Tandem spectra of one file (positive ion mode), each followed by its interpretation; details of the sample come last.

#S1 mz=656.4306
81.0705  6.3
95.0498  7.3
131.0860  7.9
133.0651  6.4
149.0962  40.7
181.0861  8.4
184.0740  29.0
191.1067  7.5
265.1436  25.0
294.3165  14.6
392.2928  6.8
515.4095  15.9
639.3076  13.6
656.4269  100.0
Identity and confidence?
No annotation. It comes off at 14.1 min.

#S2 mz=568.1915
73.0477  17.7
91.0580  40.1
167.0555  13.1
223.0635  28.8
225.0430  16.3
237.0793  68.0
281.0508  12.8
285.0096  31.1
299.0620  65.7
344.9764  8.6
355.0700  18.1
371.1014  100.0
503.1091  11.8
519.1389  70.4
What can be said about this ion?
No annotation. It comes off at 14.1 min.

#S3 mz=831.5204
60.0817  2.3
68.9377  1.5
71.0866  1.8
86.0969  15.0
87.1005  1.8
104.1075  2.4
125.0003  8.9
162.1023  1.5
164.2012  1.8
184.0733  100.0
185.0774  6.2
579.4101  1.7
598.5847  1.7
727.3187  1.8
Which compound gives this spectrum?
No confident match or formula. It comes off at 14.1 min.

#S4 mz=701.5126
55.0551  4.5 (C4H7+)
57.0708  8.3 (C4H9+)
69.0708  15.0 (C5H9+)
81.0705  16.5 (C6H9+)
83.0864  16.7 (C6H11+)
95.0861  18.4 (C7H11+)
97.1017  6.3 (C7H13+)
109.1015  8.1 (C8H13+)
121.1012  7.5 (C9H13+)
135.1172  8.5 (C10H15+)
184.0741  20.4
330.2967  4.7
477.0803  4.5
603.5358  100.0 (C39H71O4+)
Annotation?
C39H74O8P+; most likely C39H73O8P as [M+H]+. No structure assigned. Class: Glycerophospholipids. It comes off at 14.1 min.

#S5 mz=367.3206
57.0708  7.4 (C4H9+)
67.0550  5.2 (C5H7+)
69.0708  11.6 (C5H9+)
71.0864  5.1 (C5H11+)
81.0705  11.5 (C6H9+)
83.0863  12.1 (C6H11+)
95.0860  10.3 (C7H11+)
97.1017  8.7 (C7H13+)
109.1017  8.8 (C8H13+)
121.1016  4.8 (C9H13+)
133.1014  5.2 (C10H13+)
145.1012  7.5 (C11H13+)
159.1172  6.7 (C12H15+)
367.3215  100.0 (C23H43O3+ (precursor))
What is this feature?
Ion formula C23H43O3+; adduct and structure open. Class: Glycerolipids. It comes off at 14.1 min.

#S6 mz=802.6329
60.0818  3.4 (C3H10N+)
78.8882  2.1
79.0552  2.1
81.0707  3.0
86.0971  15.7 (C5H12N+)
121.1015  2.2
125.0004  8.2 (C2H6O4P+)
159.1178  3.3 (C12H15+)
184.0734  76.3
185.0783  3.1
281.6917  2.9
367.3370  10.0 (C27H43+)
723.8413  3.9
802.6335  100.0 (C45H89NO8P+ (precursor))
Identity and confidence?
Fragments are those of a phosphatidylcholine. Mass fits PC 37:1, C45H88NO8P, as [M+H]+. Only the total of carbons and double bonds is known. It comes off at 14.1 min.

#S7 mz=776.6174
69.0709  2.5 (C5H9+)
71.0862  2.0
81.0710  1.8
83.0864  1.6
86.0973  6.8 (C5H12N+)
97.1025  2.7 (C7H13+)
100.0447  3.0
156.0709  2.1
184.0734  55.5
466.3574  2.5
723.9199  2.4
776.6189  100.0 (C43H87NO8P+ (precursor))
Identity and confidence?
phosphatidylcholine; PC 35:0; C43H86NO8P; [M+H]+. It comes off at 14.1 min.

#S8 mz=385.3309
57.0708  33.1 (C4H9+)
69.0707  26.3 (C5H9+)
71.0864  26.4 (C5H11+)
81.0706  26.2 (C6H9+)
83.0862  37.9 (C6H11+)
95.0861  37.8 (C7H11+)
97.1017  32.9 (C7H13+)
109.1016  25.1 (C8H13+)
121.1015  30.3 (C9H13+)
267.2686  34.2 (C18H35O+)
275.2733  30.5 (C20H35+)
293.2838  100.0 (C20H37O+)
367.3207  78.2 (C23H43O3+)
385.3337  55.6 (C23H45O4+ (precursor))
Which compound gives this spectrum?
C23H45O4+; most likely C23H44O4 as [M+H]+. No structure assigned. It comes off at 14.2 min.

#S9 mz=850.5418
67.0551  3.1
71.0862  3.0
79.0547  2.7
81.0708  3.2
86.0971  13.6 (C5H12N+)
93.0702  2.5
95.0860  2.2
125.0003  4.1 (C2H6O4P+)
184.0734  100.0
185.0771  3.8
219.1742  23.9
220.1782  11.3
832.5161  2.3
850.5502  52.9 (C50H77NO8P+ (precursor))
What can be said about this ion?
Level 3: PC 42:12 | C50H76NO8P | [M+H]+. It comes off at 14.2 min.

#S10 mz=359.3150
57.0708  33.8 (C4H9+)
67.0550  6.9 (C5H7+)
69.0707  6.7 (C5H9+)
71.0863  32.4 (C5H11+)
81.0705  14.6 (C6H9+)
83.0861  12.3 (C6H11+)
85.1018  23.2 (C6H13+)
95.0861  25.7 (C7H11+)
97.1017  14.4 (C7H13+)
109.1016  15.6 (C8H13+)
111.1172  7.2 (C8H15+)
123.1172  6.9 (C9H15+)
267.2684  41.9 (C18H35O+)
341.3051  100.0 (C21H41O3+)
What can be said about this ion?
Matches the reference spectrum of MG 18:0: C21H42O4, ion [M+H]+. Branching and the place of the chain on the backbone are not determined. Belongs to monoacylglycerol. It comes off at 14.2 min.

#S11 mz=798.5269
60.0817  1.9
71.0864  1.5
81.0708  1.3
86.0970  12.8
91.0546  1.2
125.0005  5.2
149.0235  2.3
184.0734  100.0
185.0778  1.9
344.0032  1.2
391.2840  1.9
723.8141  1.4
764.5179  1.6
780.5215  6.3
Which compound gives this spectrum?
Not annotated. It comes off at 14.2 min.

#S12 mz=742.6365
57.0708  27.5 (C4H9+)
71.0863  24.5 (C5H11+)
81.0705  15.8 (C6H9+)
85.1018  16.4 (C6H13+)
95.0860  23.5 (C7H11+)
101.0409  88.2
109.1015  14.7 (C8H13+)
157.0667  96.1
341.3050  23.2 (C21H41O3+)
441.3385  100.0 (C29H45O3+)
607.5645  16.3
707.6000  96.4 (C47H79O4+)
725.6101  16.8 (C47H81O5+)
742.6372  49.1 (C47H84NO5+ (precursor))
Annotation?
DG 18:0_26:6, C47H80O5, [M+NH4]+; diacylglycerol by its class-specific fragments. It comes off at 14.2 min.

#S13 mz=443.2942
69.0707  21.5 (C5H9+)
81.0706  100.0 (C6H9+)
95.0861  23.7 (C7H11+)
107.0861  7.1 (C8H11+)
109.1016  12.6 (C8H13+)
121.1014  8.4 (C9H13+)
137.1324  8.6 (C10H17+)
187.0759  14.7 (C12H11O2+)
225.0909  44.6
227.1066  10.9 (C15H15O2+)
239.1067  9.3 (C16H15O2+)
251.1069  18.8 (C17H15O2+)
307.1688  11.6
443.2943  93.7 (C31H39O2+ (precursor))
Which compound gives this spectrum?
Ion formula C31H39O2+; adduct and structure open. Class: Prenol lipids. It comes off at 14.3 min.

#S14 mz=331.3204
55.0552  4.1 (C4H7+)
57.0708  41.5 (C4H9+)
71.0864  34.1 (C5H11+)
83.0863  4.8 (C6H11+)
85.1019  29.3 (C6H13+)
89.0603  94.0
97.1017  3.3
98.9847  19.8
101.0967  9.1 (C6H13O+)
107.0707  100.0 (C4H11O3+)
145.1228  3.8
163.1325  22.6
215.0848  3.4
331.3214  12.9 (C20H43O3+ (precursor))
Which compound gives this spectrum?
C20H43O3+; most likely C20H42O3 as [M+H]+. No structure assigned. Class: Organooxygen compounds. It comes off at 14.3 min.
Candidates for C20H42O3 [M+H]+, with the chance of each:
1-[2-(2-butoxyethoxy)ethoxy]dodecane, CCCCCCCCCCCCOCCOCCOCCCC (49%)
2-(2-hexadecoxyethoxy)ethanol, CCCCCCCCCCCCCCCCOCCOCCO (9%)
something else (42%)

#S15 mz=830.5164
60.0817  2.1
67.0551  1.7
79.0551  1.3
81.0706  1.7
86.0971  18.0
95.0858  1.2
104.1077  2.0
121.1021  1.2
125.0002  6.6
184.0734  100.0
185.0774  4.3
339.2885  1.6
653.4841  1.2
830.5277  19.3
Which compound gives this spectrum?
Not annotated. It comes off at 14.3 min.

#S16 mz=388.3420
57.0708  9.1 (C4H9+)
71.0864  13.5 (C5H11+)
89.0604  6.7
101.0603  22.9 (C5H9O2+)
111.0441  44.2 (C6H7O2+)
129.0549  100.0 (C6H9O3+)
147.0655  76.8 (C6H11O4+)
191.9797  21.7
207.8573  5.7
241.1804  9.9
259.1914  35.4 (C14H27O4+)
293.1513  5.8
371.2269  21.7
371.3159  54.3 (C22H43O4+)
Annotation?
Ion formula C22H46NO4+; adduct and structure open. Class: Fatty Acyls. It comes off at 14.3 min.

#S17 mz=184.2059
69.0708  10.6 (C5H9+)
83.0863  12.1 (C6H11+)
86.0972  4.9 (C5H12N+)
92.0645  5.1
97.1015  11.3 (C7H13+)
127.8917  4.7
139.1227  7.1
184.2058  100.0 (C12H26N+ (precursor))
Annotation?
C12H26N+; most likely C12H25N as [M+H]+. No structure assigned. It comes off at 14.3 min.
Candidates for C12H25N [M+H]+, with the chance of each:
cyclododecanamine, NC1CCCCCCCCCCC1 (14%)
something else (86%)

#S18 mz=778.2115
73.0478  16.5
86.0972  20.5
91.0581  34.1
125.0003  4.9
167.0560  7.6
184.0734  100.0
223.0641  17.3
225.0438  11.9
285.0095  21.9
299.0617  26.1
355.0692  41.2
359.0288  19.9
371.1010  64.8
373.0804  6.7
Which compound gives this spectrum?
No confident match or formula. It comes off at 14.3 min.

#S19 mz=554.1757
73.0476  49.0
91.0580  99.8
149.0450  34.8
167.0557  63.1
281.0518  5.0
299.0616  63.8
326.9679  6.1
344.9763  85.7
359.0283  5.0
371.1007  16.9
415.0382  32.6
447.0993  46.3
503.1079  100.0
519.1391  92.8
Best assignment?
No confident match or formula. It comes off at 14.4 min.

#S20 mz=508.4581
55.0551  4.0 (C4H7+)
57.0708  18.1 (C4H9+)
71.0864  11.0 (C5H11+)
73.0655  3.9 (C4H9O+)
83.0864  3.8 (C6H11+)
85.1019  6.8 (C6H13+)
89.0603  36.4
101.0966  3.5 (C6H13O+)
133.0861  4.8
145.1220  3.3 (C8H17O2+)
177.1124  1.8
367.3211  3.3
491.4325  3.9 (C28H59O6+)
508.4575  100.0 (C28H62NO6+ (precursor))
Best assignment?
C28H62NO6+; most likely C28H58O6 as [M+NH4]+. No structure assigned. Class: Organooxygen compounds. It comes off at 14.4 min.
Candidates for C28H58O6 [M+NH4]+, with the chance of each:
2-[2-[2-[2-(2-octadecoxyethoxy)ethoxy]ethoxy]ethoxy]ethanol, CCCCCCCCCCCCCCCCCCOCCOCCOCCOCCOCCO (49%)
something else (51%)

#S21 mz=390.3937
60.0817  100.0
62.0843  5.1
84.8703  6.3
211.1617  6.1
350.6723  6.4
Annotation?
Unknown. It comes off at 14.4 min.

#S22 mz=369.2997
57.0708  8.8 (C4H9+)
71.0863  15.3 (C5H11+)
99.0445  32.4 (C5H7O2+)
127.0392  100.0 (C6H7O3+)
145.0495  29.4 (C6H9O4+)
240.9108  1.0
257.1749  6.7 (C14H25O4+)
269.2216  1.0
269.8847  1.0
What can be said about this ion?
C22H41O4+; most likely C22H40O4 as [M+H]+. No structure assigned. Class: Fatty Acyls. It comes off at 14.4 min.

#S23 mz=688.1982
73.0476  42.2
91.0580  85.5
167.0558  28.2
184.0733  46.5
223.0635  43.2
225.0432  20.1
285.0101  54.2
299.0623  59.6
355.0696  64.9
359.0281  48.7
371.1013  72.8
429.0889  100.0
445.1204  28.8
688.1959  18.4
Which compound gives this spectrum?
No annotation. It comes off at 14.4 min.

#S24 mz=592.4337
60.0816  4.3 (C3H10N+)
75.8896  1.7
86.0970  15.7 (C5H12N+)
104.1074  63.4 (C5H14NO+)
125.0001  5.6 (C2H6O4P+)
184.0734  93.8
258.1102  1.8
574.4206  2.2
592.4337  100.0 (C31H63NO7P+ (precursor))
What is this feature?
Lipid: LPC 23:1 (C31H62NO7P, [M+H]+). It comes off at 14.5 min.

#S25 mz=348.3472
55.0551  3.8
57.0709  22.5 (C4H9+)
71.0863  17.1 (C5H11+)
83.0861  3.3
85.1017  8.4 (C6H13+)
89.0603  46.0
101.0963  5.8 (C6H13O+)
107.0706  16.9 (C4H11O3+)
145.1226  10.0 (C8H17O2+)
163.1329  23.0 (C8H19O3+)
257.2486  3.3
275.2588  2.7
331.3206  100.0 (C20H43O3+)
What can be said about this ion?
C20H46NO3+; most likely C20H42O3 as [M+NH4]+. No structure assigned. It comes off at 14.5 min.
Candidates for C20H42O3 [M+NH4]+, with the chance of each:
1-[2-(2-butoxyethoxy)ethoxy]dodecane, CCCCCCCCCCCCOCCOCCOCCCC (44%)
something else (56%)

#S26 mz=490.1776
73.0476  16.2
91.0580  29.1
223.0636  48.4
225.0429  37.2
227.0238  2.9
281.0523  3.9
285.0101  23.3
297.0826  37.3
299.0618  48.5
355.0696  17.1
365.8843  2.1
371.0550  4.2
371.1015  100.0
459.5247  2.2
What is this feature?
Unassigned. It comes off at 14.5 min.

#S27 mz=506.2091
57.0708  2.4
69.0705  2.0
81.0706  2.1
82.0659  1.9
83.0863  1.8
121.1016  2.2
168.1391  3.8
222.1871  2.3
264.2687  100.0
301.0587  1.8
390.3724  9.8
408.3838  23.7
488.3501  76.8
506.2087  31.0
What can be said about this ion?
No annotation. It comes off at 14.5 min.

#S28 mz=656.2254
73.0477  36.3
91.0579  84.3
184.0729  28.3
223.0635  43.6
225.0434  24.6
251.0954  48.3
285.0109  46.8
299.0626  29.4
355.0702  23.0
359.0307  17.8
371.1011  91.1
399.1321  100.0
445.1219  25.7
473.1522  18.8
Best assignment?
No confident match or formula. It comes off at 14.5 min.

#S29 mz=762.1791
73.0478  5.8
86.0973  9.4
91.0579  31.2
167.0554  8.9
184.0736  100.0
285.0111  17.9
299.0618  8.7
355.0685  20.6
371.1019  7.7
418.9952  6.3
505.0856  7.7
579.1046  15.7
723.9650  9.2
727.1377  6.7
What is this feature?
No annotation. It comes off at 14.6 min.

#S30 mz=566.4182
85.0236  3.4
85.0657  3.2
86.0971  16.8 (C5H12N+)
92.9596  3.1
97.9500  2.9
104.1075  49.7 (C5H14NO+)
113.0597  11.1 (C6H9O2+)
163.0319  3.6
170.1317  3.6
184.0732  100.0
367.4254  4.0
387.3107  18.9
451.9677  3.8
566.4188  88.8 (C29H61NO7P+ (precursor))
What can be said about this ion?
LPC 21:0, C29H60NO7P, [M+H]+; lysophosphatidylcholine by its class-specific fragments. The spectrum gives chain length, not branching or attachment site. It comes off at 14.6 min.

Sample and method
Source: Mus musculus
Instrument: Q Exactive
Study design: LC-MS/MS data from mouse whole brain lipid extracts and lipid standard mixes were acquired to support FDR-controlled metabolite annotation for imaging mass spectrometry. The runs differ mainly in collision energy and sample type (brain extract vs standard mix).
Run details: method: reverse phase LC, Q Exactive, positive mode; extract: chloroform lipid extract, 3x diluted; genotype: wild type; material: whole brain
Data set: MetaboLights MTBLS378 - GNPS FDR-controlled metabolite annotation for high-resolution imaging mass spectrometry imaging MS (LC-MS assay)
Tags: GNPS Metabolomics MetaboLights
